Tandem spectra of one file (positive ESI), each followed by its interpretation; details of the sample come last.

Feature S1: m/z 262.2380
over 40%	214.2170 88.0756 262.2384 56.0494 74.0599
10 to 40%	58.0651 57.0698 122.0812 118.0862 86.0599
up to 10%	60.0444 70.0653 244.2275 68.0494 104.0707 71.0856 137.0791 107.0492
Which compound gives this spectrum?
Ion formula C14H32NO3+; adduct and structure open. tR 7.1 min.
Peak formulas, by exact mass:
- 56.0494 C3H6N+
- 57.0698 C4H9+
- 58.0651 C3H8N+
- 60.0444 C2H6NO+
- 68.0494 C4H6N+
- 70.0653 C4H8N+
- 71.0856 C5H11+
- 74.0599 C3H8NO+
- 86.0599 C4H8NO+
- 88.0756 C4H10NO+
- 104.0707 C4H10NO2+
- 118.0862 C5H12NO2+
- 122.0812 C4H12NO3+
- 214.2170 C13H28NO+
- 244.2275 C14H30NO2+
- 262.2384 C14H32NO3+ (precursor)

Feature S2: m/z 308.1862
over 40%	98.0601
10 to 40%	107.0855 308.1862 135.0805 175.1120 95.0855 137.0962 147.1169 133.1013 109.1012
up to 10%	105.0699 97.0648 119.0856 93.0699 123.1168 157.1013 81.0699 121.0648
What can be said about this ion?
Ion formula C17H26NO4+; adduct and structure open. tR 7.1 min.
Peak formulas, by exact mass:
- 93.0699 C7H9+
- 95.0855 C7H11+
- 97.0648 C6H9O+
- 98.0601 C5H8NO+
- 105.0699 C8H9+
- 107.0855 C8H11+
- 109.1012 C8H13+
- 119.0856 C9H11+
- 123.1168 C9H15+
- 133.1013 C10H13+
- 135.0805 C9H11O+
- 137.0962 C9H13O+
- 147.1169 C11H15+
- 157.1013 C12H13+
- 175.1120 C12H15O+
- 308.1862 C17H26NO4+ (precursor)

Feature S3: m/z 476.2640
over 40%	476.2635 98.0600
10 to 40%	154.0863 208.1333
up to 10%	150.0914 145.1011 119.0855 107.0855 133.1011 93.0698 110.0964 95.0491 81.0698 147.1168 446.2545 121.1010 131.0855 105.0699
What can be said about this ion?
Ion formula C26H38NO7+; adduct and structure open. tR 7.2 min.
Peak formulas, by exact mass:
- 81.0698 C6H9+
- 93.0698 C7H9+
- 95.0491 C6H7O+
- 98.0600 C5H8NO+
- 105.0699 C8H9+
- 107.0855 C8H11+
- 110.0964 C7H12N+
- 119.0855 C9H11+
- 121.1010 C9H13+
- 131.0855 C10H11+
- 133.1011 C10H13+
- 145.1011 C11H13+
- 147.1168 C11H15+
- 150.0914 C9H12NO+
- 154.0863 C8H12NO2+
- 208.1333 C12H18NO2+
- 446.2545 C25H36NO6+
- 476.2635 C26H38NO7+ (precursor)

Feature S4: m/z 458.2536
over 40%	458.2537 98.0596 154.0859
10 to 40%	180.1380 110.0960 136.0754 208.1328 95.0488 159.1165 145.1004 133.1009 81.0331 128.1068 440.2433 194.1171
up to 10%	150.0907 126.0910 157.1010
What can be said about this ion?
Ion formula C26H36NO6+; adduct and structure open. tR 7.2 min.
Peak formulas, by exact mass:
- 81.0331 C5H5O+
- 95.0488 C6H7O+
- 98.0596 C5H8NO+
- 110.0960 C7H12N+
- 126.0910 C7H12NO+
- 128.1068 C7H14NO+
- 133.1009 C10H13+
- 136.0754 C8H10NO+
- 145.1004 C11H13+
- 150.0907 C9H12NO+
- 154.0859 C8H12NO2+
- 157.1010 C12H13+
- 159.1165 C12H15+
- 180.1380 C11H18NO+
- 194.1171 C11H16NO2+
- 208.1328 C12H18NO2+
- 440.2433 C26H34NO5+
- 458.2537 C26H36NO6+ (precursor)

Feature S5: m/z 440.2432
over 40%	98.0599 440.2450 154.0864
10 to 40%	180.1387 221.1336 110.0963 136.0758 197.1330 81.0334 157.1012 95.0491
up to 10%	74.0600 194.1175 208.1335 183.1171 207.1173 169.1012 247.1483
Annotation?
Tentative composition C26H34NO5+. Another ion of the same compound would help confirm this. tR 7.2 min.
Peak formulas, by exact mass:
- 74.0600 C3H8NO+
- 81.0334 C5H5O+
- 95.0491 C6H7O+
- 98.0599 C5H8NO+
- 110.0963 C7H12N+
- 136.0758 C8H10NO+
- 154.0864 C8H12NO2+
- 157.1012 C12H13+
- 169.1012 C13H13+
- 180.1387 C11H18NO+
- 183.1171 C14H15+
- 194.1175 C11H16NO2+
- 197.1330 C15H17+
- 207.1173 C16H15+
- 208.1335 C12H18NO2+
- 247.1483 C19H19+
- 440.2450 C26H34NO5+ (precursor)

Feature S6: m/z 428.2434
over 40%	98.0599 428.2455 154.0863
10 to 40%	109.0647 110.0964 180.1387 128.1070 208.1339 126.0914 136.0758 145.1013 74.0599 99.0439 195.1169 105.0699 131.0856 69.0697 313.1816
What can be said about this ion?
Ion formula C25H34NO5+; adduct and structure open. May be an in-source fragment. tR 7.2 min.
Peak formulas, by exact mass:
- 69.0697 C5H9+
- 74.0599 C3H8NO+
- 98.0599 C5H8NO+
- 99.0439 C5H7O2+
- 105.0699 C8H9+
- 109.0647 C7H9O+
- 110.0964 C7H12N+
- 126.0914 C7H12NO+
- 128.1070 C7H14NO+
- 131.0856 C10H11+
- 136.0758 C8H10NO+
- 145.1013 C11H13+
- 154.0863 C8H12NO2+
- 180.1387 C11H18NO+
- 195.1169 C15H15+
- 208.1339 C12H18NO2+
- 313.1816 C23H23N+•
- 428.2455 C25H34NO5+ (precursor)

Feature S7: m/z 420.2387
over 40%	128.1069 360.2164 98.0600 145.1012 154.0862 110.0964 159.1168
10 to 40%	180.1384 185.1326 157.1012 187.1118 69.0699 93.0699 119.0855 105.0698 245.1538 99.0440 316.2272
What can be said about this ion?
Ion formula C23H34NO6+; adduct and structure open. tR 7.2 min.
Peak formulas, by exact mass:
- 69.0699 C5H9+
- 93.0699 C7H9+
- 98.0600 C5H8NO+
- 99.0440 C5H7O2+
- 105.0698 C8H9+
- 110.0964 C7H12N+
- 119.0855 C9H11+
- 128.1069 C7H14NO+
- 145.1012 C11H13+
- 154.0862 C8H12NO2+
- 157.1012 C12H13+
- 159.1168 C12H15+
- 180.1384 C11H18NO+
- 185.1326 C14H17+
- 187.1118 C13H15O+
- 245.1538 C16H21O2+
- 316.2272 C20H30NO2+
- 360.2164 C21H30NO4+

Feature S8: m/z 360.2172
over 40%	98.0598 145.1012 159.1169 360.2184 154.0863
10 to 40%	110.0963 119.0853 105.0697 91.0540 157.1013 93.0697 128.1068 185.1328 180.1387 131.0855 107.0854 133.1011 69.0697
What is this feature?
Ion formula C21H30NO4+; adduct and structure open. Another ion of the same compound would help confirm this. tR 7.2 min.
Peak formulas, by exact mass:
- 69.0697 C5H9+
- 91.0540 C7H7+
- 93.0697 C7H9+
- 98.0598 C5H8NO+
- 105.0697 C8H9+
- 107.0854 C8H11+
- 110.0963 C7H12N+
- 119.0853 C9H11+
- 128.1068 C7H14NO+
- 131.0855 C10H11+
- 133.1011 C10H13+
- 145.1012 C11H13+
- 154.0863 C8H12NO2+
- 157.1013 C12H13+
- 159.1169 C12H15+
- 180.1387 C11H18NO+
- 185.1328 C14H17+
- 360.2184 C21H30NO4+ (precursor)

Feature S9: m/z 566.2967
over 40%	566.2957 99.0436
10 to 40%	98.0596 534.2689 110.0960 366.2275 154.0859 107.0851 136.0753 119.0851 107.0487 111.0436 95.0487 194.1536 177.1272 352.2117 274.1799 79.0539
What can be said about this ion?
C29H44NO10+; most likely C29H43NO10 as [M+H]+. No structure assigned. tR 7.2 min.
Peak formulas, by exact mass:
- 79.0539 C6H7+
- 95.0487 C6H7O+
- 98.0596 C5H8NO+
- 99.0436 C5H7O2+
- 107.0487 C7H7O+
- 107.0851 C8H11+
- 110.0960 C7H12N+
- 111.0436 C6H7O2+
- 119.0851 C9H11+
- 136.0753 C8H10NO+
- 154.0859 C8H12NO2+
- 177.1272 C12H17O+
- 194.1536 C12H20NO+
- 274.1799 C17H24NO2+
- 352.2117 C19H30NO5+
- 366.2275 C20H32NO5+
- 534.2689 C28H40NO9+
- 566.2957 C29H44NO10+ (precursor)

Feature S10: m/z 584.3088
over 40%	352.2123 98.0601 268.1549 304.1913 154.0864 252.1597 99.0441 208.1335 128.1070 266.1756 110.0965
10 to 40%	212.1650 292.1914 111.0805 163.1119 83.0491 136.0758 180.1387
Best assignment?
C29H46NO11+; most likely C29H45NO11 as [M+H]+. No structure assigned. tR 7.2 min.
Peak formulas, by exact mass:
- 83.0491 C5H7O+
- 98.0601 C5H8NO+
- 99.0441 C5H7O2+
- 110.0965 C7H12N+
- 111.0805 C7H11O+
- 128.1070 C7H14NO+
- 136.0758 C8H10NO+
- 154.0864 C8H12NO2+
- 163.1119 C11H15O+
- 180.1387 C11H18NO+
- 208.1335 C12H18NO2+
- 212.1650 C12H22NO2+
- 252.1597 C14H22NO3+
- 266.1756 C15H24NO3+
- 268.1549 C14H22NO4+
- 292.1914 C17H26NO3+
- 304.1913 C18H26NO3+
- 352.2123 C19H30NO5+

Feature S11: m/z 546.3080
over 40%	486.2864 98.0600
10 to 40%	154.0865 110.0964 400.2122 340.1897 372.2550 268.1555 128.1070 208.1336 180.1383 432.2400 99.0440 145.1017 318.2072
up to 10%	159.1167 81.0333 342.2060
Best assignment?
Ion formula C30H44NO8+; adduct and structure open. tR 7.2 min.
Peak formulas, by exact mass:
- 81.0333 C5H5O+
- 98.0600 C5H8NO+
- 99.0440 C5H7O2+
- 110.0964 C7H12N+
- 128.1070 C7H14NO+
- 145.1017 C11H13+
- 154.0865 C8H12NO2+
- 159.1167 C12H15+
- 180.1383 C11H18NO+
- 208.1336 C12H18NO2+
- 268.1555 C14H22NO4+
- 318.2072 C19H28NO3+
- 340.1897 C21H26NO3+
- 342.2060 C21H28NO3+
- 400.2122 C23H30NO5+
- 486.2864 C28H40NO6+

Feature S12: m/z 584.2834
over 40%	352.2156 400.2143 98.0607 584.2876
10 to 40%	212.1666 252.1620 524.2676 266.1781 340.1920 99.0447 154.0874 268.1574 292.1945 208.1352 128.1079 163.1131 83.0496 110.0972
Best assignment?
Ion formula C30H43NNaO9+; adduct and structure open. Another ion of the same compound would help confirm this. tR 7.3 min.
Peak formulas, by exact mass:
- 83.0496 C5H7O+
- 98.0607 C5H8NO+
- 99.0447 C5H7O2+
- 110.0972 C7H12N+
- 128.1079 C7H14NO+
- 340.1920 C21H26NO3+
- 584.2876 C30H43NNaO9+ (precursor)

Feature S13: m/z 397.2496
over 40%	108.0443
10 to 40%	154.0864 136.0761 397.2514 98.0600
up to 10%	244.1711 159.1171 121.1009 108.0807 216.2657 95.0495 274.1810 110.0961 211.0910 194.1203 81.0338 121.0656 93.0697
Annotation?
Ion formula C24H33N2O3+; adduct and structure open. tR 7.3 min.
Peak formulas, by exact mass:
- 95.0495 C6H7O+
- 98.0600 C5H8NO+
- 108.0443 C6H6NO+
- 108.0807 C7H10N+
- 121.1009 C9H13+
- 136.0761 C8H10NO+
- 154.0864 C8H12NO2+
- 159.1171 C12H15+
- 397.2514 C24H33N2O3+ (precursor)

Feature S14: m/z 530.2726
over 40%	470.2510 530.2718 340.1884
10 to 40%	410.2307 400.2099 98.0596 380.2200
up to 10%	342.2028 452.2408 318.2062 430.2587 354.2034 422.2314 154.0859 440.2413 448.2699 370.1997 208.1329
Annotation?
C27H41NO8, [M+Na]+, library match (level 2). SMILES CC(=O)OC(C)C=CC(=O)NC1CC(C)C(CC=C(C)C=CC2OC(C)(O)CC3(CO3)C2O)OC1C. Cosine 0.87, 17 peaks. tR 7.3 min.
Peak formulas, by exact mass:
- 98.0596 C5H8NO+
- 154.0859 C8H12NO2+
- 208.1329 C12H18NO2+
- 318.2062 C19H28NO3+
- 340.1884 C19H27NNaO3+
- 342.2028 C19H29NNaO3+
- 354.2034 C20H29NNaO3+
- 380.2200 C22H31NNaO3+
- 430.2587 C25H36NO5+
- 452.2408 C25H35NNaO5+
- 470.2510 C25H37NNaO6+
- 530.2718 C27H41NNaO8+ (precursor)

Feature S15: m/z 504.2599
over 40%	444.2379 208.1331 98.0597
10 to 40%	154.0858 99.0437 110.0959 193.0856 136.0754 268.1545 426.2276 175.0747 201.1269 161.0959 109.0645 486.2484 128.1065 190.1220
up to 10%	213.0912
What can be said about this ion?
Ion formula C27H38NO8+; adduct and structure open. tR 7.3 min.
Peak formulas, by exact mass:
- 98.0597 C5H8NO+
- 99.0437 C5H7O2+
- 109.0645 C7H9O+
- 110.0959 C7H12N+
- 128.1065 C7H14NO+
- 136.0754 C8H10NO+
- 154.0858 C8H12NO2+
- 161.0959 C11H13O+
- 175.0747 C11H11O2+
- 190.1220 C12H16NO+
- 193.0856 C11H13O3+
- 201.1269 C14H17O+
- 208.1331 C12H18NO2+
- 213.0912 C14H13O2+
- 268.1545 C14H22NO4+
- 426.2276 C25H32NO5+
- 444.2379 C25H34NO6+
- 486.2484 C27H36NO7+

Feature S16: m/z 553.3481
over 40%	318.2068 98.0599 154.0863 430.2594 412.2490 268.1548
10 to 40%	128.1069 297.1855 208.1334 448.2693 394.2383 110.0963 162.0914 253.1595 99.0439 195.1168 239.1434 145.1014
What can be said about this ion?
C29H49N2O8+; most likely C29H45NO8 as [M+NH4]+. No structure assigned. tR 7.3 min.
Peak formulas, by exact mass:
- 98.0599 C5H8NO+
- 99.0439 C5H7O2+
- 110.0963 C7H12N+
- 128.1069 C7H14NO+
- 145.1014 C11H13+
- 154.0863 C8H12NO2+
- 162.0914 C10H12NO+
- 195.1168 C15H15+
- 208.1334 C12H18NO2+
- 239.1434 C17H19O+
- 253.1595 C18H21O+
- 268.1548 C14H22NO4+
- 297.1855 C20H25O2+
- 318.2068 C19H28NO3+
- 448.2693 C25H38NO6+

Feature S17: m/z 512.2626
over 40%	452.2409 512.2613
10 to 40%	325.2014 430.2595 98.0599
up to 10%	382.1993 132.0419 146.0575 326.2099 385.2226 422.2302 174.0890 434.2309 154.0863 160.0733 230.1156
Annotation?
C27H39NNaO7+; most likely C27H39NO7 as [M+Na]+. No structure assigned. tR 7.3 min.
Peak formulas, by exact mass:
- 98.0599 C5H8NO+
- 132.0419 C6H7NNaO+
- 146.0575 C7H9NNaO+
- 325.2014 C18H29O5+
- 430.2595 C25H36NO5+
- 452.2409 C25H35NNaO5+
- 512.2613 C27H39NNaO7+ (precursor)
Ranked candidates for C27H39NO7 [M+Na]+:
- CC(=O)OC(C)C=CC(=O)NC1CC(C)C(CC=C(C)C=CC2OC(C)=CC3(CO3)C2O)OC1C (in silico) (0.07)
- CC(=O)OC(C)C=CC(=O)NC1CCC(CC=C(C)C=CC2OC3(CC3)CC3(CO3)C2O)OC1C (0.05)
- something else (0.88)

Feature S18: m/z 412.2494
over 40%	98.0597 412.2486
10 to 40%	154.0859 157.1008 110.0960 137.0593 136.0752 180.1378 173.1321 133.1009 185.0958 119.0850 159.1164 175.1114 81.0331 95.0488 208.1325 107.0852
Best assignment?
Ion formula C25H34NO4+; adduct and structure open. May be an in-source fragment. tR 7.3 min.
Peak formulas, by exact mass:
- 81.0331 C5H5O+
- 95.0488 C6H7O+
- 98.0597 C5H8NO+
- 107.0852 C8H11+
- 110.0960 C7H12N+
- 119.0850 C9H11+
- 133.1009 C10H13+
- 136.0752 C8H10NO+
- 137.0593 C8H9O2+
- 154.0859 C8H12NO2+
- 157.1008 C12H13+
- 159.1164 C12H15+
- 173.1321 C13H17+
- 175.1114 C12H15O+
- 180.1378 C11H18NO+
- 185.0958 C13H13O+
- 208.1325 C12H18NO2+
- 412.2486 C25H34NO4+ (precursor)

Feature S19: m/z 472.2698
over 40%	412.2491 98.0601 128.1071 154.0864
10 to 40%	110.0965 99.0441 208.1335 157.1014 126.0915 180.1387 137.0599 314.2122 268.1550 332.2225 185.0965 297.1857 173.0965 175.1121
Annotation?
Ion formula C27H38NO6+; adduct and structure open. tR 7.3 min.
Peak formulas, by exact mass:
- 98.0601 C5H8NO+
- 99.0441 C5H7O2+
- 110.0965 C7H12N+
- 126.0915 C7H12NO+
- 128.1071 C7H14NO+
- 137.0599 C8H9O2+
- 154.0864 C8H12NO2+
- 157.1014 C12H13+
- 173.0965 C12H13O+
- 175.1121 C12H15O+
- 180.1387 C11H18NO+
- 185.0965 C13H13O+
- 208.1335 C12H18NO2+
- 268.1550 C14H22NO4+
- 297.1857 C20H25O2+
- 314.2122 C20H28NO2+
- 332.2225 C20H30NO3+
- 412.2491 C25H34NO4+

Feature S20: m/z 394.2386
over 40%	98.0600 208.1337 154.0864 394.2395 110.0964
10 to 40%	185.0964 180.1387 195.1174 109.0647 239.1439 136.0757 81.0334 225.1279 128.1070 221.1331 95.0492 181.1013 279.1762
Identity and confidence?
Ion formula C25H32NO3+; adduct and structure open. Another ion of the same compound would help confirm this. tR 7.3 min.
Peak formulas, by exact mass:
- 81.0334 C5H5O+
- 95.0492 C6H7O+
- 98.0600 C5H8NO+
- 109.0647 C7H9O+
- 110.0964 C7H12N+
- 128.1070 C7H14NO+
- 136.0757 C8H10NO+
- 154.0864 C8H12NO2+
- 180.1387 C11H18NO+
- 181.1013 C14H13+
- 185.0964 C13H13O+
- 195.1174 C15H15+
- 208.1337 C12H18NO2+
- 221.1331 C17H17+
- 225.1279 C16H17O+
- 239.1439 C17H19O+
- 394.2395 C25H32NO3+ (precursor)

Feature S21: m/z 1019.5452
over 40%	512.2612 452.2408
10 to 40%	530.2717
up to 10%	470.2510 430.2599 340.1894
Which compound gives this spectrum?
Unknown. tR 7.3 min.

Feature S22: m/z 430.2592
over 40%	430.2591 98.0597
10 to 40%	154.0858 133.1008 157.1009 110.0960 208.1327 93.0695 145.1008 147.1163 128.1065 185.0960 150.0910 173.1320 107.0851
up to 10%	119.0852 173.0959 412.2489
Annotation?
Ion formula C25H36NO5+; adduct and structure open. tR 7.3 min.
Peak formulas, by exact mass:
- 93.0695 C7H9+
- 98.0597 C5H8NO+
- 107.0851 C8H11+
- 110.0960 C7H12N+
- 119.0852 C9H11+
- 128.1065 C7H14NO+
- 133.1008 C10H13+
- 145.1008 C11H13+
- 147.1163 C11H15+
- 150.0910 C9H12NO+
- 154.0858 C8H12NO2+
- 157.1009 C12H13+
- 173.0959 C12H13O+
- 173.1320 C13H17+
- 185.0960 C13H13O+
- 208.1327 C12H18NO2+
- 412.2489 C25H34NO4+
- 430.2591 C25H36NO5+ (precursor)

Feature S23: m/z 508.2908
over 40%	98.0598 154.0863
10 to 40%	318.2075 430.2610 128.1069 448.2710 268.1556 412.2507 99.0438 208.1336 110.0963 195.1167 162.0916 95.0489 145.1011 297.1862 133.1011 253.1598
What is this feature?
Level 3: C27H41NO8 | [M+H]+ | CC(=O)OC(C)C=CC(=O)NC1CC(C)C(CC=C(C)C=CC2OC(C)(O)CC3(CO3)C2O)OC1C or isomer. tR 7.4 min.
Peak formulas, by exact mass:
- 95.0489 C6H7O+
- 98.0598 C5H8NO+
- 99.0438 C5H7O2+
- 110.0963 C7H12N+
- 128.1069 C7H14NO+
- 133.1011 C10H13+
- 145.1011 C11H13+
- 154.0863 C8H12NO2+
- 162.0916 C10H12NO+
- 195.1167 C15H15+
- 208.1336 C12H18NO2+
- 297.1862 C20H25O2+
- 318.2075 C19H28NO3+
- 448.2710 C25H38NO6+

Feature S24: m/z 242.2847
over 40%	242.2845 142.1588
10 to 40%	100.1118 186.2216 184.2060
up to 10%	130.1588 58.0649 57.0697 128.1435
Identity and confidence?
C16H36N, seen as [M]+. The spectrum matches Tetrabutylammonium, CCCC[N+](CCCC)(CCCC)CCCC (MSI level 2). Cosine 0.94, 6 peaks. tR 7.4 min.
Peak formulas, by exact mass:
- 100.1118 C6H14N+
- 128.1435 C8H18N+
- 130.1588 C8H20N+
- 142.1588 C9H20N+
- 184.2060 C12H26N+
- 186.2216 C12H28N+
- 242.2845 C16H36N+ (precursor)

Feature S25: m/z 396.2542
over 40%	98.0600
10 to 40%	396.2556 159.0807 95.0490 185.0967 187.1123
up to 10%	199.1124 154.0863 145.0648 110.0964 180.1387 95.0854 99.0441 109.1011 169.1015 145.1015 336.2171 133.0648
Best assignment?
Tentative composition C25H34NO3+. May be an in-source fragment. tR 7.4 min.
Peak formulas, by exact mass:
- 95.0490 C6H7O+
- 95.0854 C7H11+
- 98.0600 C5H8NO+
- 99.0441 C5H7O2+
- 109.1011 C8H13+
- 110.0964 C7H12N+
- 133.0648 C9H9O+
- 145.0648 C10H9O+
- 145.1015 C11H13+
- 154.0863 C8H12NO2+
- 159.0807 C11H11O+
- 169.1015 C13H13+
- 180.1387 C11H18NO+
- 185.0967 C13H13O+
- 187.1123 C13H15O+
- 199.1124 C14H15O+
- 396.2556 C25H34NO3+ (precursor)

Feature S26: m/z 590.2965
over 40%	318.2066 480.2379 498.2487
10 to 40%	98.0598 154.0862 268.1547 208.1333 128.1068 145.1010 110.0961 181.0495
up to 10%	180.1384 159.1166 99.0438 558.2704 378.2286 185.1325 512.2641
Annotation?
Ion formula C31H44NO10+; adduct and structure open. tR 7.4 min.
Peak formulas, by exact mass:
- 98.0598 C5H8NO+
- 99.0438 C5H7O2+
- 110.0961 C7H12N+
- 128.1068 C7H14NO+
- 145.1010 C11H13+
- 154.0862 C8H12NO2+
- 159.1166 C12H15+
- 180.1384 C11H18NO+
- 181.0495 C9H9O4+
- 185.1325 C14H17+
- 208.1333 C12H18NO2+
- 268.1547 C14H22NO4+
- 318.2066 C19H28NO3+
- 378.2286 C21H32NO5+
- 480.2379 C28H34NO6+
- 498.2487 C28H36NO7+
- 512.2641 C29H38NO7+
- 558.2704 C30H40NO9+

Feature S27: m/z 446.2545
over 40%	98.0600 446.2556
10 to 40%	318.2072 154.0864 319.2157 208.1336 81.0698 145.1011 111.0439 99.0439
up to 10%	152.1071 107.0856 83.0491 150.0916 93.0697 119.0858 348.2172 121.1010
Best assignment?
Ion formula C25H36NO6+; adduct and structure open. May be an in-source fragment. tR 7.5 min.
Peak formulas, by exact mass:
- 81.0698 C6H9+
- 83.0491 C5H7O+
- 93.0697 C7H9+
- 98.0600 C5H8NO+
- 99.0439 C5H7O2+
- 107.0856 C8H11+
- 111.0439 C6H7O2+
- 119.0858 C9H11+
- 121.1010 C9H13+
- 145.1011 C11H13+
- 150.0916 C9H12NO+
- 152.1071 C9H14NO+
- 154.0864 C8H12NO2+
- 208.1336 C12H18NO2+
- 318.2072 C19H28NO3+
- 348.2172 C20H30NO4+
- 446.2556 C25H36NO6+ (precursor)

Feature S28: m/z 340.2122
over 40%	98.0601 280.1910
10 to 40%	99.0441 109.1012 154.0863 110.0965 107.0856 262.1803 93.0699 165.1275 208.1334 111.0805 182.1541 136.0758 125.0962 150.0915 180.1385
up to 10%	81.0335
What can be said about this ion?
Ion formula C18H30NO5+; adduct and structure open. tR 7.5 min.
Peak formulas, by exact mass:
- 81.0335 C5H5O+
- 93.0699 C7H9+
- 98.0601 C5H8NO+
- 99.0441 C5H7O2+
- 107.0856 C8H11+
- 109.1012 C8H13+
- 110.0965 C7H12N+
- 111.0805 C7H11O+
- 125.0962 C8H13O+
- 136.0758 C8H10NO+
- 150.0915 C9H12NO+
- 154.0863 C8H12NO2+
- 165.1275 C11H17O+
- 180.1385 C11H18NO+
- 182.1541 C11H20NO+
- 208.1334 C12H18NO2+
- 262.1803 C16H24NO2+
- 280.1910 C16H26NO3+

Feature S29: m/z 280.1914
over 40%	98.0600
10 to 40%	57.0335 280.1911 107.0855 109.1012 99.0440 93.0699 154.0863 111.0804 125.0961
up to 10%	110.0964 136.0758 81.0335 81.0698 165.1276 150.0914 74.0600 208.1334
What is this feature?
Ion formula C16H26NO3+; adduct and structure open. tR 7.5 min.
Peak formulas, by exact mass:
- 57.0335 C3H5O+
- 74.0600 C3H8NO+
- 81.0335 C5H5O+
- 81.0698 C6H9+
- 93.0699 C7H9+
- 98.0600 C5H8NO+
- 99.0440 C5H7O2+
- 107.0855 C8H11+
- 109.1012 C8H13+
- 110.0964 C7H12N+
- 111.0804 C7H11O+
- 125.0961 C8H13O+
- 136.0758 C8H10NO+
- 150.0914 C9H12NO+
- 154.0863 C8H12NO2+
- 165.1276 C11H17O+
- 208.1334 C12H18NO2+
- 280.1911 C16H26NO3+ (precursor)

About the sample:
Organism or sample type: Burkholderia
MS platform: Orbitrap ID-X
Run details: medium: M9; extract: butanol; method: Orbitrap ID-X LC-MS/MS
Data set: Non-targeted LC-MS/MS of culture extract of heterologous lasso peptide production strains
